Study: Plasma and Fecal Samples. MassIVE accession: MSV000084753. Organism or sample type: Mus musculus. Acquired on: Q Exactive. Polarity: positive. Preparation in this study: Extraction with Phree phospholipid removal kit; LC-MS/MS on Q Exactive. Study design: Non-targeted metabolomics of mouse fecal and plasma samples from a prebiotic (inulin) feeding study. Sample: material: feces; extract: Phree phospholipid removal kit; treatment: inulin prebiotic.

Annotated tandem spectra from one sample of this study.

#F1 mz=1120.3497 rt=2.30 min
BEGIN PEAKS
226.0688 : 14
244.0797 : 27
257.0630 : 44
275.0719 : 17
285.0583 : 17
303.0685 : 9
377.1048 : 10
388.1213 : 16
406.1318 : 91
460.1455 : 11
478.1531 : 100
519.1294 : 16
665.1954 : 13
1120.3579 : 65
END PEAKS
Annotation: No annotation.

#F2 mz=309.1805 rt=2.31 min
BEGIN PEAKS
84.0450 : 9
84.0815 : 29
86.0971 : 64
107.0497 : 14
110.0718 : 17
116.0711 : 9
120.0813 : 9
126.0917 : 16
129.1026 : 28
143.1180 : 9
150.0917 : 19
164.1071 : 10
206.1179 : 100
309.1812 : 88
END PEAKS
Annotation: The ion is best explained as C16H25N2O4+.
Assigned peaks: 84.0450 = C4H6NO+ | 84.0815 = C5H10N+ | 86.0971 = C5H12N+ | 107.0497 = C7H7O+ | 116.0711 = C5H10NO2+ loss of C11H15NO2 | 120.0813 = C8H10N+ loss of C8H15NO4 | 126.0917 = C7H12NO+ loss of C9H13NO3 | 129.1026 = C6H13N2O+ loss of C10H12O3 | 143.1180 = C7H15N2O+ loss of C9H10O3 | 150.0917 = C9H12NO+ loss of C7H13NO3 | 164.1071 = C10H14NO+ loss of C6H11NO3 | 206.1179 = C12H16NO2+ loss of C4H9NO2 | 309.1812 = precursor

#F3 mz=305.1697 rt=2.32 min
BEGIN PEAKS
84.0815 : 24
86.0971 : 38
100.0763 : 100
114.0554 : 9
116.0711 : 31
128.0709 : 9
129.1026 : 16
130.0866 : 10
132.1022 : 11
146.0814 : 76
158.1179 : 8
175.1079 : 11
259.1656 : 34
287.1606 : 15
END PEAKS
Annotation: C13H25N2O6+; most likely C13H24N2O6 as [M+H]+. No structure assigned. Likely class: Carboxylic acids and derivatives.
Assigned peaks: 84.0815 = C5H10N+ | 86.0971 = C5H12N+ | 100.0763 = C5H10NO+ | 114.0554 = C5H8NO2+ loss of C8H17NO4 | 116.0711 = C5H10NO2+ loss of C8H15NO4 | 128.0709 = C6H10NO2+ loss of C7H15NO4 | 129.1026 = C6H13N2O+ loss of C7H12O5 | 130.0866 = C6H12NO2+ loss of C7H13NO4 | 132.1022 = C6H14NO2+ loss of C7H11NO4 | 146.0814 = C6H12NO3+ loss of C7H13NO3 | 158.1179 = C8H16NO2+ loss of C5H9NO4 | 175.1079 = C7H15N2O3+ loss of C6H10O3 | 259.1656 = C12H23N2O4+ loss of CH2O2 | 287.1606 = C13H23N2O5+ loss of H2O
Candidates for C13H24N2O6 [M+H]+, with the chance of each: CCC(C)C(NC(=O)C(NC(C)C(=O)O)C(C)O)C(=O)O (in silico) (0.05) | CCC(C)C(NC(=O)C(C)NC(C(=O)O)C(C)O)C(=O)O (in silico) (0.05) | not listed (0.90)
